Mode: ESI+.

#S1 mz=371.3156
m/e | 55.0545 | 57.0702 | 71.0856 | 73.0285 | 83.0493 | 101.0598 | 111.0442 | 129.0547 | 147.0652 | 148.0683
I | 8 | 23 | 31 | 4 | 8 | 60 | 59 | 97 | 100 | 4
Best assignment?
[M+H]+, C22H42O4, CCCCC(CC)COC(=O)CCCCC(=O)OCC(CC)CCCC, Di(2-ethylhexyl) adipate [level 2]. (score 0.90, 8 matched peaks). Retention time: 2.1 min.
Peaks: 147.0652 C6H11O4+ | 129.0547 C6H9O3+ | 111.0442 C6H7O2+ | 101.0598 C5H9O2+ | 83.0493 C5H7O+ | 71.0856 C5H11+ | 57.0702 C4H9+ | 55.0545 C4H7+

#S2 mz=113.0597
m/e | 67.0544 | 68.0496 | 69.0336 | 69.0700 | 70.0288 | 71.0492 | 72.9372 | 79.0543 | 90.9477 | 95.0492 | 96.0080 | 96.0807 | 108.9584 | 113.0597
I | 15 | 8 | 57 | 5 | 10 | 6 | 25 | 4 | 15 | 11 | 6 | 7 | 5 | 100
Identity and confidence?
The ion is C6H9O2+. Estimated probability 1.00. Retention time: 2.2 min.
Peaks: 113.0597 precursor | 95.0492 C6H7O+ | 71.0492 C4H7O+ | 69.0700 C5H9+ | 69.0336 C4H5O+ | 67.0544 C5H7+
Structure candidates for C6H10O3 [M+H-H2O]+, most likely first: (Hydroxyethyl)methacrylate, C=C(C)C(=O)OCCO, p=14% | other, p=86%

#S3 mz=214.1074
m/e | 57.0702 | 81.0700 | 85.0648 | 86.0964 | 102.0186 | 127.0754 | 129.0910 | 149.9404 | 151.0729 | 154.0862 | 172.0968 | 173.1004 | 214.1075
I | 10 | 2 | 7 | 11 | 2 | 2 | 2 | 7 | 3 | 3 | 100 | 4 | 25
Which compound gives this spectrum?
The ion is C10H16NO4+. Estimated probability 1.00. Retention time: 2.2 min.
Peaks: 214.1075 precursor | 172.0968 C8H14NO3+ | 86.0964 C5H12N+ | 85.0648 C5H9O+ | 57.0702 C4H9+

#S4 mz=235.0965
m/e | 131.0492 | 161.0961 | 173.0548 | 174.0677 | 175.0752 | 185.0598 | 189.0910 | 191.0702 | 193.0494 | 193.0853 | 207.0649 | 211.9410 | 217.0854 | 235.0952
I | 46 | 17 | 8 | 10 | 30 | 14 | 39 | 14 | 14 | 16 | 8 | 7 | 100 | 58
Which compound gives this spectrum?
C13H15O4+; most likely C13H14O4 as [M+H]+. No structure assigned. Estimated probability 0.80. Retention time: 2.2 min.
Peaks: 235.0952 precursor | 217.0854 C13H13O3+ | 207.0649 C11H11O4+ | 193.0853 C11H13O3+ | 193.0494 C10H9O4+ | 191.0702 C11H11O3+ | 189.0910 C12H13O2+ | 185.0598 C12H9O2+ | 175.0752 C11H11O2+ | 174.0677 C11H10O2+• | 161.0961 C11H13O+ | 131.0492 C9H7O+

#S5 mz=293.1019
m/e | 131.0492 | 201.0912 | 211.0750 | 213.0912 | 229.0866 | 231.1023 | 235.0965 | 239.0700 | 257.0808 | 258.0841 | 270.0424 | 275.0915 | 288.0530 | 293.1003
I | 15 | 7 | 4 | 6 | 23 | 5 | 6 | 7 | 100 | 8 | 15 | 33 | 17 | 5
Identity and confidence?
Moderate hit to Altenuene, COc1cc(O)c2c(c1)C1=CC(O)C(O)CC1(C)OC2=O; C15H16O6 as [M+H]+. The formula is firmer than the structure. Retention time: 2.2 min.
Peaks: 293.1003 precursor | 275.0915 C15H15O5+ | 257.0808 C15H13O4+ | 239.0700 C15H11O3+ | 231.1023 C14H15O3+ | 229.0866 C14H13O3+ | 213.0912 C14H13O2+ | 211.0750 C14H11O2+ | 201.0912 C13H13O2+

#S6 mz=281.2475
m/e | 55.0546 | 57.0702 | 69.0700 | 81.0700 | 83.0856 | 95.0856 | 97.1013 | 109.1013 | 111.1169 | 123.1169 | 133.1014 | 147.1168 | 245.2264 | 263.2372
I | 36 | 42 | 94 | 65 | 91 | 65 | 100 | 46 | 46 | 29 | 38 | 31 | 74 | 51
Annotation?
The ion is C18H33O2+. Estimated probability 1.00. Retention time: 2.2 min.
Peaks: 263.2372 C18H31O+ | 245.2264 C18H29+ | 147.1168 C11H15+ | 133.1014 C10H13+ | 123.1169 C9H15+ | 111.1169 C8H15+ | 109.1013 C8H13+ | 97.1013 C7H13+ | 95.0856 C7H11+ | 83.0856 C6H11+ | 81.0700 C6H9+ | 69.0700 C5H9+ | 57.0702 C4H9+ | 55.0546 C4H7+

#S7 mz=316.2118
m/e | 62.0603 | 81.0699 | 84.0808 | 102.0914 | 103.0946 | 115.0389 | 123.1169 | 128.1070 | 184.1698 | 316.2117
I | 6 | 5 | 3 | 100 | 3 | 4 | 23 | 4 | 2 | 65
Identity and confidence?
C16H30NO5+; most likely C16H29NO5 as [M+H]+. No structure assigned. Estimated probability 0.92. Retention time: 2.2 min.
Peaks: 316.2117 precursor | 123.1169 C9H15+ | 102.0914 C5H12NO+ | 81.0699 C6H9+ | 62.0603 C2H8NO+
Structure candidates for C16H29NO5 [M+H]+, most likely first: COC(=O)CCC(=O)OCCN1C(C)(C)CC(O)CC1(C)C, p=11% | CC1(C)CC(OC(=O)CCCC(=O)O)CC(C)(C)N1CCO (in silico), p=3% | COC(=O)CCC(=O)OC1CC(C)(C)N(CCO)C(C)(C)C1 (in silico), p=3% | other, p=83%

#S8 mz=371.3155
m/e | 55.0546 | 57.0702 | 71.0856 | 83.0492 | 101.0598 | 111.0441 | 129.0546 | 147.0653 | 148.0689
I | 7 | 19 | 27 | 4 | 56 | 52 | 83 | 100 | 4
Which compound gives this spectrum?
C22H42O4, seen as [M+H]+. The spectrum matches Di(2-ethylhexyl) adipate, O=C(CCCCC(=O)OCC(CC)CCCC)OCC(CC)CCCC (MSI level 2). Stereochemistry is not determined. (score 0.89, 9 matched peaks). Retention time: 2.3 min.
Peaks: 147.0653 C6H11O4+ | 129.0546 C6H9O3+ | 111.0441 C6H7O2+ | 101.0598 C5H9O2+ | 83.0492 C5H7O+ | 71.0856 C5H11+ | 57.0702 C4H9+ | 55.0546 C4H7+

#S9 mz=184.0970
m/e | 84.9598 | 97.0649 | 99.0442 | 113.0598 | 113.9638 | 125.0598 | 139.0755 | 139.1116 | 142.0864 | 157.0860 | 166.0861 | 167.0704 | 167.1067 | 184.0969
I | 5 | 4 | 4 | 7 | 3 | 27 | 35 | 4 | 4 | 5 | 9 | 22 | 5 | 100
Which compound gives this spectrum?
The ion is C9H14NO3+. Estimated probability 1.00. Retention time: 2.3 min.
Peaks: 184.0969 precursor | 167.0704 C9H11O3+ | 166.0861 C9H12NO2+ | 157.0860 C8H13O3+ | 142.0864 C7H12NO2+ | 139.0755 C8H11O2+ | 125.0598 C7H9O2+ | 113.0598 C6H9O2+ | 99.0442 C5H7O2+ | 97.0649 C6H9O+

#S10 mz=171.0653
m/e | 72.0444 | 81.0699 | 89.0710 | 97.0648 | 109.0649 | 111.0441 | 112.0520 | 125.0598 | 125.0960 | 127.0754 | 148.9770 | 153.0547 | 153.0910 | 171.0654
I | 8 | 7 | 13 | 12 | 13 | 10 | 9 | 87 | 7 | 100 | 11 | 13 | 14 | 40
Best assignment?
C8H11O4+; most likely C8H10O4 as [M+H]+. No structure assigned. Estimated probability 0.95. Retention time: 2.3 min.
Peaks: 171.0654 precursor | 153.0547 C8H9O3+ | 127.0754 C7H11O2+ | 125.0598 C7H9O2+ | 111.0441 C6H7O2+ | 109.0649 C7H9O+ | 97.0648 C6H9O+ | 81.0699 C6H9+
Structure candidates for C8H10O4 [M+H]+, most likely first: Penicillic acid, C=C(C)C(=O)C(=CC(=O)O)OC, p=15% | 5-hydroxy-4-methoxy-5-prop-1-en-2-ylfuran-2-one, C=C(C)C1(O)OC(=O)C=C1OC, p=6% | other, p=79%

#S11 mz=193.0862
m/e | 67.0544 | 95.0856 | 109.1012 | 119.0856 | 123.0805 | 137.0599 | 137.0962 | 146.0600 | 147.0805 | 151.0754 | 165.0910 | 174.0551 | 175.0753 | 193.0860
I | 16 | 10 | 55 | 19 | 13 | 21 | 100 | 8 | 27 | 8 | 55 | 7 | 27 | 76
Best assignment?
The ion is C11H13O3+. Estimated probability 1.00. Retention time: 2.4 min.
Peaks: 193.0860 precursor | 175.0753 C11H11O2+ | 165.0910 C10H13O2+ | 151.0754 C9H11O2+ | 147.0805 C10H11O+ | 137.0962 C9H13O+ | 137.0599 C8H9O2+ | 123.0805 C8H11O+ | 119.0856 C9H11+ | 109.1012 C8H13+ | 95.0856 C7H11+ | 67.0544 C5H7+

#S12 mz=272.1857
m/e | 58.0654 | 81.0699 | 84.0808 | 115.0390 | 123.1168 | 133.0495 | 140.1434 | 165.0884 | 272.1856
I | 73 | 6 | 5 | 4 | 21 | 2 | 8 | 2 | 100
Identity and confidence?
The ion is C14H26NO4+. Estimated probability 1.00. Retention time: 2.4 min.
Peaks: 272.1856 precursor | 140.1434 C9H18N+ | 123.1168 C9H15+ | 115.0390 C5H7O3+ | 84.0808 C5H10N+ | 81.0699 C6H9+ | 58.0654 C3H8N+

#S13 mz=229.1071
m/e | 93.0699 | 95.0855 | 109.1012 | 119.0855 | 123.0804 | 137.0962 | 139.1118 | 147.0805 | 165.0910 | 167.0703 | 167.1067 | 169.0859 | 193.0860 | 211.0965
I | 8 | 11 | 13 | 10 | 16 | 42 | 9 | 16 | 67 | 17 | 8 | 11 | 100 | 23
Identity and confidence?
C11H17O5+; most likely C11H16O5 as [M+H]+. No structure assigned. Estimated probability 0.99. Retention time: 2.4 min.
Peaks: 211.0965 C11H15O4+ | 193.0860 C11H13O3+ | 169.0859 C9H13O3+ | 167.1067 C10H15O2+ | 167.0703 C9H11O3+ | 165.0910 C10H13O2+ | 147.0805 C10H11O+ | 139.1118 C9H15O+ | 137.0962 C9H13O+ | 123.0804 C8H11O+ | 119.0855 C9H11+ | 109.1012 C8H13+ | 95.0855 C7H11+ | 93.0699 C7H9+

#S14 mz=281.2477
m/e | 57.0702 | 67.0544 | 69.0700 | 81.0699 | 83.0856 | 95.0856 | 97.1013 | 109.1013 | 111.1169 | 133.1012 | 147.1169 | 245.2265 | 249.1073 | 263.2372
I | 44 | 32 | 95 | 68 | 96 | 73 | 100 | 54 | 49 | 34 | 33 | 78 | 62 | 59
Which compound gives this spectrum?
The ion is C18H33O2+. Estimated probability 1.00. Retention time: 2.4 min.
Peaks: 263.2372 C18H31O+ | 245.2265 C18H29+ | 147.1169 C11H15+ | 133.1012 C10H13+ | 111.1169 C8H15+ | 109.1013 C8H13+ | 97.1013 C7H13+ | 95.0856 C7H11+ | 83.0856 C6H11+ | 81.0699 C6H9+ | 69.0700 C5H9+ | 67.0544 C5H7+ | 57.0702 C4H9+

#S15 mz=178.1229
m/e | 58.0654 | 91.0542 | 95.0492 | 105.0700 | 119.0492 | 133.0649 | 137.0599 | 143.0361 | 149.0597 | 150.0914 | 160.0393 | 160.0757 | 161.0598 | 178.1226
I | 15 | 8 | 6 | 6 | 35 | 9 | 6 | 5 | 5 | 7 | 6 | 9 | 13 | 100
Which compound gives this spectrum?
The ion is C11H16NO+. Estimated probability 0.96. Retention time: 2.4 min.
Peaks: 178.1226 precursor | 150.0914 C9H12NO+ | 133.0649 C9H9O+ | 119.0492 C8H7O+ | 105.0700 C8H9+ | 95.0492 C6H7O+ | 91.0542 C7H7+ | 58.0654 C3H8N+
Structure candidates for C11H16NO [M]+, most likely first: (2-formylphenyl)methyl-trimethylazanium, C[N+](C)(C)Cc1ccccc1C=O, p=25% | trimethyl(phenacyl)azanium, C[N+](C)(C)CC(=O)c1ccccc1, p=4% | (3-formylphenyl)methyl-trimethylazanium, C[N+](C)(C)Cc1cccc(C=O)c1, p=3% | other, p=68%

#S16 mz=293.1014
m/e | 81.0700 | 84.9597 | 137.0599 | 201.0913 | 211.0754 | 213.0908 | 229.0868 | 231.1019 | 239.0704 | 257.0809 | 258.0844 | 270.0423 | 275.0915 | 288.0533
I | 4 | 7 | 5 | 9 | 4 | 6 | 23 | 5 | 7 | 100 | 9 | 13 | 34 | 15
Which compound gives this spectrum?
Level 3: C15H16O6 | [M+H]+ | Altenuene or isomer | COc1cc(O)c2c(c1)C1=CC(O)C(O)CC1(C)OC2=O. Retention time: 2.4 min.
Peaks: 275.0915 C15H15O5+ | 257.0809 C15H13O4+ | 239.0704 C15H11O3+ | 231.1019 C14H15O3+ | 229.0868 C14H13O3+ | 213.0908 C14H13O2+ | 211.0754 C14H11O2+ | 201.0913 C13H13O2+

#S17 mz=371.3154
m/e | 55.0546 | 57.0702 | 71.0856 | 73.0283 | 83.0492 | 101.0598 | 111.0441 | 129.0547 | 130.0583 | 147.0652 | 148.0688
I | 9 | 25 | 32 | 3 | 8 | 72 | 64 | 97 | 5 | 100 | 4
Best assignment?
Neutral formula C22H42O4 ([M+H]+); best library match Di(2-ethylhexyl) adipate, SMILES CCCCC(CC)COC(=O)CCCCC(=O)OCC(CC)CCCC. Isomers are not excluded. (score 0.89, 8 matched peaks). Retention time: 2.4 min.
Peaks: 147.0652 C6H11O4+ | 129.0547 C6H9O3+ | 111.0441 C6H7O2+ | 101.0598 C5H9O2+ | 83.0492 C5H7O+ | 71.0856 C5H11+ | 57.0702 C4H9+ | 55.0546 C4H7+

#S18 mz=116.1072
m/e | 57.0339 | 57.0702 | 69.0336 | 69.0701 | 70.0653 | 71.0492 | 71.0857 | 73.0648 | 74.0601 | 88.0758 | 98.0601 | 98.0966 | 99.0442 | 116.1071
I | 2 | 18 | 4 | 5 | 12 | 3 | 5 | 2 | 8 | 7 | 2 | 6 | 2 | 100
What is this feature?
The ion is C6H14NO+. Estimated probability 1.00. Retention time: 2.5 min.
Peaks: 116.1071 precursor | 98.0966 C6H12N+ | 88.0758 C4H10NO+ | 74.0601 C3H8NO+ | 73.0648 C4H9O+ | 71.0857 C5H11+ | 71.0492 C4H7O+ | 70.0653 C4H8N+ | 69.0701 C5H9+ | 57.0702 C4H9+ | 57.0339 C3H5O+

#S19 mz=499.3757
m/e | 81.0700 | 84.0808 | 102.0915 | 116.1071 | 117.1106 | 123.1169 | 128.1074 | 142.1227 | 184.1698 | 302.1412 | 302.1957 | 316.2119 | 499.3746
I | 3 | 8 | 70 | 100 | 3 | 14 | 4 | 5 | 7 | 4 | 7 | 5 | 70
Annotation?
C27H51N2O6+; most likely C27H50N2O6 as [M+H]+. No structure assigned. Estimated probability 0.97. Retention time: 2.5 min.
Peaks: 499.3746 precursor | 316.2119 C16H30NO5+ | 302.1957 C15H28NO5+ | 184.1698 C11H22NO+ | 142.1227 C8H16NO+ | 123.1169 C9H15+ | 116.1071 C6H14NO+ | 102.0915 C5H12NO+ | 84.0808 C5H10N+

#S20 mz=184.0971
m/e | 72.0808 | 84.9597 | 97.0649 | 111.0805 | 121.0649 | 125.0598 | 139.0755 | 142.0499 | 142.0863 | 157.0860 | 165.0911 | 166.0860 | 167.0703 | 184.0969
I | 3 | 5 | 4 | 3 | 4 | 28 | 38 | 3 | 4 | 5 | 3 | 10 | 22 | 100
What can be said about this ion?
C9H14NO3+; most likely C9H13NO3 as [M+H]+. No structure assigned. Estimated probability 0.90. Retention time: 2.5 min.
Peaks: 184.0969 precursor | 167.0703 C9H11O3+ | 166.0860 C9H12NO2+ | 157.0860 C8H13O3+ | 142.0863 C7H12NO2+ | 142.0499 C6H8NO3+ | 139.0755 C8H11O2+ | 125.0598 C7H9O2+ | 121.0649 C8H9O+ | 111.0805 C7H11O+ | 97.0649 C6H9O+ | 72.0808 C4H10N+
Structure candidates for C9H13NO3 [M+H]+, most likely first: 3-Aipta, CC(=O)C1=C(O)C(C(C)C)NC1=O, p=15% | other, p=85%

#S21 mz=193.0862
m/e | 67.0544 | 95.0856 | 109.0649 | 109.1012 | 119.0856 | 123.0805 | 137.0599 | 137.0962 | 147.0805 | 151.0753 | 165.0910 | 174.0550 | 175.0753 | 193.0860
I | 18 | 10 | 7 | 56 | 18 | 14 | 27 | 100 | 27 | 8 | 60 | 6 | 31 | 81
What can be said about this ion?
The ion is C11H13O3+. Estimated probability 1.00. Retention time: 2.5 min.
Peaks: 193.0860 precursor | 175.0753 C11H11O2+ | 165.0910 C10H13O2+ | 151.0753 C9H11O2+ | 147.0805 C10H11O+ | 137.0962 C9H13O+ | 137.0599 C8H9O2+ | 123.0805 C8H11O+ | 119.0856 C9H11+ | 109.1012 C8H13+ | 109.0649 C7H9O+ | 95.0856 C7H11+ | 67.0544 C5H7+

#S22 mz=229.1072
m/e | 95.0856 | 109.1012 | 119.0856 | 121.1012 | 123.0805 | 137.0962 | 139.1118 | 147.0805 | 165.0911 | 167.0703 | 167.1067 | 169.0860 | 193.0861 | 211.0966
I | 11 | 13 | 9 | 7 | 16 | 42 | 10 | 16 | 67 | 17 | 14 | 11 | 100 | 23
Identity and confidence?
The ion is C11H17O5+. Estimated probability 1.00. Retention time: 2.6 min.
Peaks: 211.0966 C11H15O4+ | 193.0861 C11H13O3+ | 169.0860 C9H13O3+ | 167.1067 C10H15O2+ | 167.0703 C9H11O3+ | 165.0911 C10H13O2+ | 147.0805 C10H11O+ | 139.1118 C9H15O+ | 137.0962 C9H13O+ | 123.0805 C8H11O+ | 121.1012 C9H13+ | 119.0856 C9H11+ | 109.1012 C8H13+ | 95.0856 C7H11+

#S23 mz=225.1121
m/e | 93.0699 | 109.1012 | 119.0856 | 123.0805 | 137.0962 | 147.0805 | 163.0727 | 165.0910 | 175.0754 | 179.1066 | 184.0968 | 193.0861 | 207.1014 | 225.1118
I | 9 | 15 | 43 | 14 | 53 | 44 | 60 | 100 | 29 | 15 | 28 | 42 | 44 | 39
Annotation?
The ion is C12H17O4+. Estimated probability 1.00. Retention time: 2.6 min.
Peaks: 225.1118 precursor | 207.1014 C12H15O3+ | 193.0861 C11H13O3+ | 179.1066 C11H15O2+ | 175.0754 C11H11O2+ | 165.0910 C10H13O2+ | 147.0805 C10H11O+ | 137.0962 C9H13O+ | 123.0805 C8H11O+ | 119.0856 C9H11+ | 109.1012 C8H13+ | 93.0699 C7H9+
Structure candidates for C12H16O4 [M+H]+, most likely first: COC(=O)C1=COC2OCC3C(C)CC1C23, p=19% | CC=C1C(C)OC=C(C(=O)OC)C1C(C)=O, p=8% | COC(=O)C1=COC2OC(C)C3CCC1C23, p=5% | COC(=O)C1=COC(C)C2C(C)CC(=O)C12, p=5% | other, p=63%

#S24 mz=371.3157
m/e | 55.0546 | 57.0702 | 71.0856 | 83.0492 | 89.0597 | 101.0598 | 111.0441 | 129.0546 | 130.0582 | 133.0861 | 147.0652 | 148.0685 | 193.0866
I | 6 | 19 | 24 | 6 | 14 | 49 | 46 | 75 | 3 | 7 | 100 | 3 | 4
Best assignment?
[M+H]+, C22H42O4, CCCCC(CC)COC(=O)CCCCC(=O)OCC(CC)CCCC, Di(2-ethylhexyl) adipate [level 2]. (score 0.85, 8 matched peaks). Retention time: 2.6 min.
Peaks: 147.0652 C6H11O4+ | 129.0546 C6H9O3+ | 111.0441 C6H7O2+ | 101.0598 C5H9O2+ | 71.0856 C5H11+ | 57.0702 C4H9+ | 55.0546 C4H7+

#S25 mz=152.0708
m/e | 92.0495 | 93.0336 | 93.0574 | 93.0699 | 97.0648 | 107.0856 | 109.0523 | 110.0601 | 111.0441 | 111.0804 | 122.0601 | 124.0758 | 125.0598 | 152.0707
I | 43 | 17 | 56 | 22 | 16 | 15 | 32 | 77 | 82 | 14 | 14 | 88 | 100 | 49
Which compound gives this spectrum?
The ion is C8H10NO2+. Estimated probability 1.00. Retention time: 2.7 min.
Peaks: 152.0707 precursor | 125.0598 C7H9O2+ | 124.0758 C7H10NO+ | 122.0601 C7H8NO+ | 111.0441 C6H7O2+ | 110.0601 C6H8NO+ | 109.0523 C6H7NO+• | 97.0648 C6H9O+ | 93.0699 C7H9+ | 93.0574 C6H7N+• | 93.0336 C6H5O+ | 92.0495 C6H6N+

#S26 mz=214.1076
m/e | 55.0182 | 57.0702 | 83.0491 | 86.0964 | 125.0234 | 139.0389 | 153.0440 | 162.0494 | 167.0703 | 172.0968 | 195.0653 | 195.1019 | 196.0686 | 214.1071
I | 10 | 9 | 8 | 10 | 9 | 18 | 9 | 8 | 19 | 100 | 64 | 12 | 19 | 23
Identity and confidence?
The ion is C10H16NO4+. Estimated probability 1.00. Retention time: 2.7 min.
Peaks: 214.1071 precursor | 172.0968 C8H14NO3+ | 167.0703 C9H11O3+ | 139.0389 C7H7O3+ | 125.0234 C6H5O3+ | 86.0964 C5H12N+ | 83.0491 C5H7O+ | 57.0702 C4H9+ | 55.0182 C3H3O+

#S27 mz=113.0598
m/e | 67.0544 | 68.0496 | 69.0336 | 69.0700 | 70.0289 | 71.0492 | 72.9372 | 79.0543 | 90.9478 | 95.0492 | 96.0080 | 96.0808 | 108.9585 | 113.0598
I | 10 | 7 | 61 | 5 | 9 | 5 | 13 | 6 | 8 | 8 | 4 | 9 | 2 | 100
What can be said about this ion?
The ion is C6H9O2+. May be an in-source fragment. Estimated probability 1.00. Retention time: 2.7 min.
Peaks: 113.0598 precursor | 95.0492 C6H7O+ | 71.0492 C4H7O+ | 69.0700 C5H9+ | 69.0336 C4H5O+ | 67.0544 C5H7+

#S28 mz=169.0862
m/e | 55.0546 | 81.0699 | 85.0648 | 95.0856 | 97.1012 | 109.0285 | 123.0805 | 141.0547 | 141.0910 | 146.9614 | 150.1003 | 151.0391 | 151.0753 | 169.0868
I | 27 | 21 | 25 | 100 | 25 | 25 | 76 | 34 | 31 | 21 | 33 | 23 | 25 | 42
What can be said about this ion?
The ion is C9H13O3+. Estimated probability 1.00. Retention time: 2.8 min.
Peaks: 169.0868 precursor | 151.0753 C9H11O2+ | 141.0910 C8H13O2+ | 141.0547 C7H9O3+ | 123.0805 C8H11O+ | 109.0285 C6H5O2+ | 97.1012 C7H13+ | 95.0856 C7H11+ | 85.0648 C5H9O+ | 81.0699 C6H9+ | 55.0546 C4H7+

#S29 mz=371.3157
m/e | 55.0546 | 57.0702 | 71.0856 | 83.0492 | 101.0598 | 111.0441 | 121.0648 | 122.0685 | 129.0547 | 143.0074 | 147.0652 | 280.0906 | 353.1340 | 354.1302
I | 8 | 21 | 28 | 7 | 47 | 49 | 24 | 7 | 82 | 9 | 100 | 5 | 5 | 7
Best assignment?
[M+H]+ of C22H42O4. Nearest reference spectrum Di(2-ethylhexyl) adipate, CCCCC(CC)COC(=O)CCCCC(=O)OCC(CC)CCCC; the fit is partial, so an isomer is as likely. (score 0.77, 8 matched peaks). Retention time: 2.8 min.
Peaks: 147.0652 C6H11O4+ | 129.0547 C6H9O3+ | 111.0441 C6H7O2+ | 101.0598 C5H9O2+ | 71.0856 C5H11+ | 57.0702 C4H9+ | 55.0546 C4H7+

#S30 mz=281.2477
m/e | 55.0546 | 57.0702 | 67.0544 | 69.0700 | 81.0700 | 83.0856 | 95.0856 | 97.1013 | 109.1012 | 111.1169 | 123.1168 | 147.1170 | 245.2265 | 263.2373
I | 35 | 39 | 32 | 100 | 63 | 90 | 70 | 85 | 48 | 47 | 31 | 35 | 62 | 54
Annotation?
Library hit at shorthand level: FA 18:2 | C18H32O2 | [M+H]+. Double-bond position and branching are not determined. Retention time: 2.8 min.
Peaks: 263.2373 C18H31O+ | 245.2265 C18H29+ | 147.1170 C11H15+ | 123.1168 C9H15+ | 111.1169 C8H15+ | 109.1012 C8H13+ | 97.1013 C7H13+ | 95.0856 C7H11+ | 83.0856 C6H11+ | 81.0700 C6H9+ | 69.0700 C5H9+ | 67.0544 C5H7+ | 57.0702 C4H9+

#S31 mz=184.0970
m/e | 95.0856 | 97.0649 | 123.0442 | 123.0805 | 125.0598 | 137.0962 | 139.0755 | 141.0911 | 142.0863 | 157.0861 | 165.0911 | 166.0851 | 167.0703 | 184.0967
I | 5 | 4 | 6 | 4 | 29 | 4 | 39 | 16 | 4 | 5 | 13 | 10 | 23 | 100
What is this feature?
The ion is C9H14NO3+. Estimated probability 1.00. Retention time: 2.9 min.
Peaks: 184.0967 precursor | 167.0703 C9H11O3+ | 157.0861 C8H13O3+ | 142.0863 C7H12NO2+ | 141.0911 C8H13O2+ | 139.0755 C8H11O2+ | 125.0598 C7H9O2+ | 123.0805 C8H11O+ | 123.0442 C7H7O2+ | 97.0649 C6H9O+ | 95.0856 C7H11+

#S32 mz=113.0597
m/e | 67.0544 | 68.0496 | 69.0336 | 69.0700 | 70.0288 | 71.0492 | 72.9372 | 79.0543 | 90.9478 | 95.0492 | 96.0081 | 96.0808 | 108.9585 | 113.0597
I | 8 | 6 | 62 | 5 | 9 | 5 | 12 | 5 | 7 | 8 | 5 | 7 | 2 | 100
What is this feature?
The ion is C6H9O2+. Estimated probability 1.00. Retention time: 2.9 min.
Peaks: 113.0597 precursor | 95.0492 C6H7O+ | 71.0492 C4H7O+ | 69.0700 C5H9+ | 69.0336 C4H5O+ | 67.0544 C5H7+
Structure candidates for C6H10O3 [M+H-H2O]+, most likely first: (Hydroxyethyl)methacrylate, C=C(C)C(=O)OCCO, p=14% | other, p=86%

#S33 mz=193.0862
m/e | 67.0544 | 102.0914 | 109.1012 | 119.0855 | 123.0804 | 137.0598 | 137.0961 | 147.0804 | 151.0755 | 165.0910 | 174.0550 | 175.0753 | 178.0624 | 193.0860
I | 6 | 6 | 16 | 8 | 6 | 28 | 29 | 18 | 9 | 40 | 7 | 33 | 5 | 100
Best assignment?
The ion is C11H13O3+. Estimated probability 1.00. Retention time: 3.0 min.
Peaks: 193.0860 precursor | 178.0624 C10H10O3+• | 175.0753 C11H11O2+ | 165.0910 C10H13O2+ | 151.0755 C9H11O2+ | 147.0804 C10H11O+ | 137.0961 C9H13O+ | 137.0598 C8H9O2+ | 123.0804 C8H11O+ | 119.0855 C9H11+ | 109.1012 C8H13+ | 67.0544 C5H7+

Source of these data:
Source given for the study: Alternaria
Instrument: Q Exactive
Study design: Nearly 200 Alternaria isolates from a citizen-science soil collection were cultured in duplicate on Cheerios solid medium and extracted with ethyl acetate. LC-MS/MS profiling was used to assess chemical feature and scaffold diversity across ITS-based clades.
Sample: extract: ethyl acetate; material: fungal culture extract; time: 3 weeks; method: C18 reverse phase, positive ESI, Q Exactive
Data set: Chemical and Genetic Fungal Diversity
